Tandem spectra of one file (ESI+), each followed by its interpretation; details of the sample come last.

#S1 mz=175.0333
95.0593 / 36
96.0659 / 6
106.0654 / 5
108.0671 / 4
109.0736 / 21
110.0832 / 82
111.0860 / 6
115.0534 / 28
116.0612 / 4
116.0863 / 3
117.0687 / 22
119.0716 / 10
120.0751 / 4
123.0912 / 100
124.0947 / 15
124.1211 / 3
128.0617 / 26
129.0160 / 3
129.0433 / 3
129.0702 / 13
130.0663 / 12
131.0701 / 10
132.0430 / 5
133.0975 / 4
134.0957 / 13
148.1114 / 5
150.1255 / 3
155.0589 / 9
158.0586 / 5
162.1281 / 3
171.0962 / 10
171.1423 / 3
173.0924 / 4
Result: No confident match or formula. Observed at 1.7 min.

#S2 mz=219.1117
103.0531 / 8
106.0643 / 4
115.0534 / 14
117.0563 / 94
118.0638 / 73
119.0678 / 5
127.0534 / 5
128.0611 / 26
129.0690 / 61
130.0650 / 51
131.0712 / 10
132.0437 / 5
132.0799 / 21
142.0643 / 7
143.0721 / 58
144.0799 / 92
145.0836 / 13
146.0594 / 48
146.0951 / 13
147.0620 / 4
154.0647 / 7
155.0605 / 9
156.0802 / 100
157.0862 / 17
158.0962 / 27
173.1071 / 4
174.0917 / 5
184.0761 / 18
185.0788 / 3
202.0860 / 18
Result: Likely formula C12H14N2O2 ([M+H]+, ion C12H15N2O2+). Observed at 2.9 min.
Assigned peaks: 103.0531: C8H7+ | 106.0643: C7H8N+ | 115.0534: C9H7+ | 118.0638: C8H8N+ | 127.0534: C10H7+ (C2H8N2O2 lost) | 129.0690: C10H9+ (C2H6N2O2 lost) | 130.0650: C9H8N+ (C3H7NO2 lost) | 132.0437: C8H6NO+ (C4H9NO lost) | 132.0799: C9H10N+ (C3H5NO2 lost) | 142.0643: C10H8N+ (C2H7NO2 lost) | 144.0799: C10H10N+ (C2H5NO2 lost) | 146.0594: C9H8NO+ (C3H7NO lost) | 146.0951: C10H12N+ (C2H3NO2 lost) | 154.0647: C11H8N+ (CH7NO2 lost) | 155.0605: C10H7N2+ (C2H8O2 lost) | 156.0802: C11H10N+ (CH5NO2 lost) | 158.0962: C11H12N+ (CH3NO2 lost) | 174.0917: C11H12NO+ (CH3NO lost) | 184.0761: C12H10NO+ (H2O + NH3 lost) | 202.0860: C12H12NO2+ (NH3 lost)

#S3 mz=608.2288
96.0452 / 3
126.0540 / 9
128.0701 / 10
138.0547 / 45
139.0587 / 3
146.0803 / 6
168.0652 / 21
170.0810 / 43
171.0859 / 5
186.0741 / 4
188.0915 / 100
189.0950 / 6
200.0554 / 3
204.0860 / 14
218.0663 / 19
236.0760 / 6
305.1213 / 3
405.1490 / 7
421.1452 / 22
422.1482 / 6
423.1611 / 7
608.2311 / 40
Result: Composition C24H38N3O15+; not identified further. Class: Organooxygen compounds. Observed at 3.3 min.
Assigned peaks: 126.0540: C6H8NO2+ | 128.0701: C6H10NO2+ | 138.0547: C7H8NO2+ | 146.0803: C6H12NO3+ | 168.0652: C8H10NO3+ | 170.0810: C8H12NO3+ | 186.0741: C8H12NO4+ | 188.0915: C8H14NO4+ | 204.0860: C8H14NO5+ | 218.0663: C8H12NO6+ | 236.0760: C8H14NO7+ | 405.1490: C16H25N2O10+ | 608.2311: C24H38N3O15+ (precursor)

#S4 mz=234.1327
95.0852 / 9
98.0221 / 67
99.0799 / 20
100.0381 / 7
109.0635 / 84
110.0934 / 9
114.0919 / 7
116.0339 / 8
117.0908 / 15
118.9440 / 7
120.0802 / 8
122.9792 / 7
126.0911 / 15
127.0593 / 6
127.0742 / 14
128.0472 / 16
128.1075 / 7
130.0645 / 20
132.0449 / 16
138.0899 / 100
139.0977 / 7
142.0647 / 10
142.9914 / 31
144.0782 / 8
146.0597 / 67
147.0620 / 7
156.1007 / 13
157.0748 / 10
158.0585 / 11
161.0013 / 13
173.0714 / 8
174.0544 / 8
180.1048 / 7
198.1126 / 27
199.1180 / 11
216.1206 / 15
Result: Likely formula C10H19NO5 ([M+H]+, ion C10H20NO5+). Observed at 2.2 min.
Assigned peaks: 95.0852: C7H11+ | 98.0221: C4H4NO2+ | 99.0799: C6H11O+ | 100.0381: C4H6NO2+ | 109.0635: C7H9O+ | 114.0919: C6H12NO+ | 116.0339: C4H6NO3+ | 117.0908: C6H13O2+ | 120.0802: C8H10N+ | 126.0911: C7H12NO+ | 127.0742: C7H11O2+ | 128.0472: C9H6N+ | 128.1075: C7H14NO+ | 130.0645: C9H8N+ | 132.0449: C8H6NO+ | 138.0899: C8H12NO+ (C2H8O4 lost) | 144.0782: C10H10N+ (H10O5 lost) | 146.0597: C9H8NO+ (CH12O4 lost) | 156.1007: C8H14NO2+ (C2H6O3 lost) | 198.1126: C10H16NO3+ (2 H2O lost) | 216.1206: C10H18NO4+ (H2O lost)
Structure candidates for C10H19NO5 [M+H]+, most likely first: CC(O)C(C)(C)C(O)C(=O)NCCC(=O)O 23% | other 77%

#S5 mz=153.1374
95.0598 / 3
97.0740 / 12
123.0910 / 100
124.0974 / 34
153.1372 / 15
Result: Composition C9H17N2+; not identified further. Observed at 2.0 min.
Assigned peaks: 97.0740: C5H9N2+ (C4H8 lost) | 123.0910: C7H11N2+ (C2H6 lost) | 153.1372: C9H17N2+ (precursor)

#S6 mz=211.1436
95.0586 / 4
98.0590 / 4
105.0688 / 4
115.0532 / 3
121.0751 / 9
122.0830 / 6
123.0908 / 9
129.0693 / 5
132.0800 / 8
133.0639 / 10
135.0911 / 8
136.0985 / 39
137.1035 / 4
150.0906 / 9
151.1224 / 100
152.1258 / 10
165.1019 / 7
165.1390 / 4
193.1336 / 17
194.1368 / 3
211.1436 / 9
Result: Likely formula C11H18N2O2 ([M+H]+, ion C11H19N2O2+). Observed at 2.0 min.
Assigned peaks: 98.0590: C5H8NO+ | 105.0688: C8H9+ | 121.0751: C7H9N2+ (C4H10O2 lost) | 123.0908: C7H11N2+ (C4H8O2 lost) | 129.0693: C10H9+ (CH10N2O2 lost) | 132.0800: C9H10N+ (C2H9NO2 lost) | 133.0639: C9H9O+ (C2H10N2O lost) | 135.0911: C8H11N2+ (C3H8O2 lost) | 150.0906: C9H12NO+ (C2H7NO lost) | 151.1224: C9H15N2+ (C2H4O2 lost) | 165.1019: C9H13N2O+ (C2H6O lost) | 165.1390: C10H17N2+ (CH2O2 lost) | 193.1336: C11H17N2O+ (H2O lost) | 211.1436: C11H19N2O2+ (precursor)

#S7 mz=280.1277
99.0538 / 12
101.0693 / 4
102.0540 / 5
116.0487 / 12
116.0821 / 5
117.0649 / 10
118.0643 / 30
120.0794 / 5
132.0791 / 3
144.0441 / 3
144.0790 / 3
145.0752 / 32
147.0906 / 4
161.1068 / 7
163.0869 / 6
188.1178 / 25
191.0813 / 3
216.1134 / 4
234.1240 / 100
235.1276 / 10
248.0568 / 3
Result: Ion C13H18N3O4+; neutral C13H17N3O4, RDBE 7; structure open. Observed at 2.8 min.
Assigned peaks: 99.0538: C4H7N2O+ | 102.0540: C4H8NO2+ | 116.0487: C8H6N+ | 116.0821: C4H10N3O+ | 117.0649: C4H9N2O2+ | 118.0643: C8H8N+ | 120.0794: C8H10N+ | 145.0752: C9H9N2+ | 147.0906: C9H11N2+ | 161.1068: C10H13N2+ | 163.0869: C9H11N2O+ | 188.1178: C11H14N3+ (C2H4O4 lost) | 234.1240: C12H16N3O2+ (CH2O2 lost)

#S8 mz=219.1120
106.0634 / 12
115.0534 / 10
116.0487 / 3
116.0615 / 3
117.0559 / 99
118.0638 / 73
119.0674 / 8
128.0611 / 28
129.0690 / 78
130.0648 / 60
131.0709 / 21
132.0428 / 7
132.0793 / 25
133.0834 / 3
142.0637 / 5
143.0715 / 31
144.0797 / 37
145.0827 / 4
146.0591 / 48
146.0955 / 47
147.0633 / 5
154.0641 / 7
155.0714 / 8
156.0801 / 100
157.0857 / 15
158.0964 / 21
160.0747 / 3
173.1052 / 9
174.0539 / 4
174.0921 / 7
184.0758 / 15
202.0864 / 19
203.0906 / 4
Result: Likely formula C12H14N2O2 ([M+H]+, ion C12H15N2O2+). Observed at 3.3 min.
Assigned peaks: 106.0634: C7H8N+ | 115.0534: C9H7+ | 118.0638: C8H8N+ | 129.0690: C10H9+ (C2H6N2O2 lost) | 130.0648: C9H8N+ (C3H7NO2 lost) | 132.0428: C8H6NO+ (C4H9NO lost) | 132.0793: C9H10N+ (C3H5NO2 lost) | 142.0637: C10H8N+ (C2H7NO2 lost) | 144.0797: C10H10N+ (C2H5NO2 lost) | 146.0591: C9H8NO+ (C3H7NO lost) | 146.0955: C10H12N+ (C2H3NO2 lost) | 154.0641: C11H8N+ (CH7NO2 lost) | 156.0801: C11H10N+ (CH5NO2 lost) | 158.0964: C11H12N+ (CH3NO2 lost) | 173.1052: C11H13N2+ (CH2O2 lost) | 174.0921: C11H12NO+ (CH3NO lost) | 184.0758: C12H10NO+ (H2O + NH3 lost) | 202.0864: C12H12NO2+ (NH3 lost)

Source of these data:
Organism: Photorhabdus or Xenorhabdus
Acquired on: impact
Preparation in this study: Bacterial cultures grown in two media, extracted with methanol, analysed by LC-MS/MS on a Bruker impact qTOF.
Method: Bruker impact qTOF LC-MS/MS
Extract: methanol
Material: bacterial culture extract
Data set: PhotoXeno Thai screen
